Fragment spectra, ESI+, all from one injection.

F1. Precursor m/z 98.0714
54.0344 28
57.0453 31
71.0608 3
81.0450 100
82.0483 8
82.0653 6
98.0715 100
Peaks explained: 81.0450 C4H5N2+, 57.0453 C2H5N2+, 54.0344 C3H4N+. Composition C4H8N3+; not identified further. Observed at 10.5 min.

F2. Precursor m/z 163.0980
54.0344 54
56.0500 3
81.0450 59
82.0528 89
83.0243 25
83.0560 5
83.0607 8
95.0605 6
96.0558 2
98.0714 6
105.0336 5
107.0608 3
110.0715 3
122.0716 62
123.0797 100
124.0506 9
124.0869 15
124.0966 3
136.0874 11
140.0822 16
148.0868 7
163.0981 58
Peaks explained: 124.0869 C6H10N3+, 122.0716 C6H8N3+, 81.0450 C4H5N2+, 54.0344 C3H4N+. Composition C8H11N4+; not identified further. Observed at 10.5 min.

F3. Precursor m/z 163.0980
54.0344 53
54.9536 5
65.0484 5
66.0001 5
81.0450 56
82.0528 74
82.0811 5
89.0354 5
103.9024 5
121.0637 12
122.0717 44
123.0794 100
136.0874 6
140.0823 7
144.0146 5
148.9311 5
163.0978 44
Composition C8H11N4+; not identified further. Observed at 10.5 min.

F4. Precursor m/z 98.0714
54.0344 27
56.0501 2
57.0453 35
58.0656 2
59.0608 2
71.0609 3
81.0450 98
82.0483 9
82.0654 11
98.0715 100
Assigned ions: 81.0450 C4H5N2+, 57.0453 C2H5N2+, 54.0344 C3H4N+. Composition C4H8N3+; not identified further. Observed at 10.5 min.

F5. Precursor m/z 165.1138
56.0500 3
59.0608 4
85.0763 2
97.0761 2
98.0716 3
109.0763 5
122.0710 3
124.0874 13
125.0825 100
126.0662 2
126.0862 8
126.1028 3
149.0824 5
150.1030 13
Composition C8H13N4+; not identified further. Observed at 10.5 min.

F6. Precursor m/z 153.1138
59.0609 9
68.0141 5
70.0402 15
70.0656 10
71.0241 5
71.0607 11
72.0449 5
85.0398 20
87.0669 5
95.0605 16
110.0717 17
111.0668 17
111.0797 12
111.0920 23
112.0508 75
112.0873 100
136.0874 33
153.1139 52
Composition C7H13N4+; not identified further. Observed at 10.5 min.

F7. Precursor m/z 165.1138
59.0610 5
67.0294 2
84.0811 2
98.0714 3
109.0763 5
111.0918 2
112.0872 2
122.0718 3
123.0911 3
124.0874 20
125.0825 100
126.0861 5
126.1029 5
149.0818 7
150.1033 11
Composition C8H13N4+; not identified further. Observed at 10.5 min.

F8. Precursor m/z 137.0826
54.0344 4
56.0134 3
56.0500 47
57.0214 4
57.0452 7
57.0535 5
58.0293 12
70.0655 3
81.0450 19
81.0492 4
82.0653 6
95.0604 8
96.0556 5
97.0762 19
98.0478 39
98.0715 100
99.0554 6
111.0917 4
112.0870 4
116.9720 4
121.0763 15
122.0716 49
Composition C6H9N4+; not identified further. Observed at 10.5 min.

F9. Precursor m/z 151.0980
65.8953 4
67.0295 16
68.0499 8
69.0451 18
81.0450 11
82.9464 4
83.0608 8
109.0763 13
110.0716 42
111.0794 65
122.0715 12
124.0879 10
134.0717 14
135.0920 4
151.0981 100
Peaks explained: 110.0716 C5H8N3+, 69.0451 C3H5N2+, 67.0295 C3H3N2+. Composition C7H11N4+; not identified further. Observed at 10.5 min.

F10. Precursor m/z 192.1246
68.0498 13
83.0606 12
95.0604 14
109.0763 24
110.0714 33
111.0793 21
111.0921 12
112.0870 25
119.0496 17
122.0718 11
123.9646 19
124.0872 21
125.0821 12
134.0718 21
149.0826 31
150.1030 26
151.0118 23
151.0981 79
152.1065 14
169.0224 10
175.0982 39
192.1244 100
Composition C9H14N5+; not identified further. Observed at 10.5 min.

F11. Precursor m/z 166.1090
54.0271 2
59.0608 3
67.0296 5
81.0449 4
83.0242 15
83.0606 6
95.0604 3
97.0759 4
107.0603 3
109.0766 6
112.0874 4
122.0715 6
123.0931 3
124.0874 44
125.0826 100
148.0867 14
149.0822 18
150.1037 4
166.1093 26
Composition C7H12N5+; not identified further. Observed at 10.5 min.

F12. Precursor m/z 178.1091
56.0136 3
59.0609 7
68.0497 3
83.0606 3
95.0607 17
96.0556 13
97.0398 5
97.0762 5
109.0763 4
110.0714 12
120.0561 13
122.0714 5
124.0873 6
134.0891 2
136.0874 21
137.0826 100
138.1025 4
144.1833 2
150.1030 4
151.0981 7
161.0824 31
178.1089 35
Composition C8H12N5+; not identified further. Observed at 10.5 min.

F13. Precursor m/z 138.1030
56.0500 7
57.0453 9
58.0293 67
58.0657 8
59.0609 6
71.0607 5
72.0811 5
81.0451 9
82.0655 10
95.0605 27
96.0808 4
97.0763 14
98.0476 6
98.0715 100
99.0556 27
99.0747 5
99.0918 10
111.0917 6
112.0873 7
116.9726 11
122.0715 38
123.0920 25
Composition C7H12N3+; not identified further. Observed at 10.6 min.

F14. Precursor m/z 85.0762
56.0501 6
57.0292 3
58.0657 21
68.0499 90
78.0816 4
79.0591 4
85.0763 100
Composition C4H9N2+; not identified further. Observed at 10.6 min.

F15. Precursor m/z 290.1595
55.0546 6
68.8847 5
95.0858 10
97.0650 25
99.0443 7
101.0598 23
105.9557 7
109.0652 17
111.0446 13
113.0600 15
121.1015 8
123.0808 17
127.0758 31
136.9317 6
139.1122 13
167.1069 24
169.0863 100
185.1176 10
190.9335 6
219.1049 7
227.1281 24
Likely formula C13H20O6 ([M+NH4]+, ion C13H24NO6+). Observed at 10.6 min.

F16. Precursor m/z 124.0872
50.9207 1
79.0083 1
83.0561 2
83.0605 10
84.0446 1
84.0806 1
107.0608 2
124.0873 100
Composition C6H10N3+; not identified further. Observed at 10.6 min.

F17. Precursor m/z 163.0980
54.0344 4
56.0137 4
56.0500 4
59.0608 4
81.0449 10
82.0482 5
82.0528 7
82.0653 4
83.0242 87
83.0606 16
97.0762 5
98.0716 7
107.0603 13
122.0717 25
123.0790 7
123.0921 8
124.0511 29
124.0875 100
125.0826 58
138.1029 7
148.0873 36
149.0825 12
Composition C8H11N4+; not identified further. Observed at 10.6 min.

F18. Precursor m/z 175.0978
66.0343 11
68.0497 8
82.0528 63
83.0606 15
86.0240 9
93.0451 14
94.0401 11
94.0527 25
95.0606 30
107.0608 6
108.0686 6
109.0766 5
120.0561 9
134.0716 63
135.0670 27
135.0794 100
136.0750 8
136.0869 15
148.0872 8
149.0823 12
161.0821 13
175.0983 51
Composition C9H11N4+; not identified further. Observed at 10.6 min.

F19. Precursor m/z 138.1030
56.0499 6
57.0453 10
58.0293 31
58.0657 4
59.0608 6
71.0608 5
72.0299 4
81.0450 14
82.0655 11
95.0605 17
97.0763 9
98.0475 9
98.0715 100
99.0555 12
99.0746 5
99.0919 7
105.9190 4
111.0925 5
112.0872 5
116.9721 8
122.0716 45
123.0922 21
Fragments: 122.0716 C6H8N3+, 98.0715 C4H8N3+. Composition C7H12N3+; not identified further. Observed at 10.6 min.

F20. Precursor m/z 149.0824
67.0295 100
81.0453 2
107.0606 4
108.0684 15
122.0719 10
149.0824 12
Composition C7H9N4+; not identified further. Observed at 10.6 min.

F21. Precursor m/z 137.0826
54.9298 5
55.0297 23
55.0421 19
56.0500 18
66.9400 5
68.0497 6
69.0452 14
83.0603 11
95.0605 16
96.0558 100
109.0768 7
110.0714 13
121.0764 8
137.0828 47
Composition C6H9N4+; not identified further. Observed at 10.6 min.

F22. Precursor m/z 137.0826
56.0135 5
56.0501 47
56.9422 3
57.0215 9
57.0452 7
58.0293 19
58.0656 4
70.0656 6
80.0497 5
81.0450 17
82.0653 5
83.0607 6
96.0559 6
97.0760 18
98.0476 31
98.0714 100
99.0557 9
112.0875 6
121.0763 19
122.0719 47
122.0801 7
Fragment formulas: 98.0714 C4H8N3+, 97.0760 C5H9N2+, 56.0501 C3H6N+. Composition C6H9N4+; not identified further. Observed at 10.6 min.

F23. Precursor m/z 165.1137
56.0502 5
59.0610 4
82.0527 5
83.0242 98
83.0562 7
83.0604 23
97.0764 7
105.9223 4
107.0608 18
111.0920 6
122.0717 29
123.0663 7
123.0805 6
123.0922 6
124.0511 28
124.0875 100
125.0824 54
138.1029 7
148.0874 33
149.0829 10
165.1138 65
Fragments: 148.0874 C8H10N3+, 125.0824 C5H9N4+, 124.0875 C6H10N3+. Composition C8H13N4+; not identified further. Observed at 10.6 min.

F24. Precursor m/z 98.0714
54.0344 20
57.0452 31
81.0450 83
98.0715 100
Composition C4H8N3+; not identified further. Observed at 10.6 min.

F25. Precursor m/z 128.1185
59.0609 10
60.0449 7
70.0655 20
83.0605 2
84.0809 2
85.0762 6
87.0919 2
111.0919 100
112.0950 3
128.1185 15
Composition C6H14N3+; not identified further. Observed at 10.6 min.
Candidates for C6H13N3 [M+H]+, with the chance of each: 10% 2-(2-methyl-4,5-dihydroimidazol-1-yl)ethanamine, CC1=NCCN1CCN; 90% none of these

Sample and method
Source: Homo sapiens
MS platform: Q Exactive
Study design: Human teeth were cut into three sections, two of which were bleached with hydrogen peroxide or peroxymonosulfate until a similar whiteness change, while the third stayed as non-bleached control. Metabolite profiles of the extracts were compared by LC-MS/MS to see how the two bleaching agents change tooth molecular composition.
Treatment: no bleaching (control)
Material: tooth crown (enamel and dentin)
Method: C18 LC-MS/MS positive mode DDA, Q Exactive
Project: phase 3 300 human teeth samples
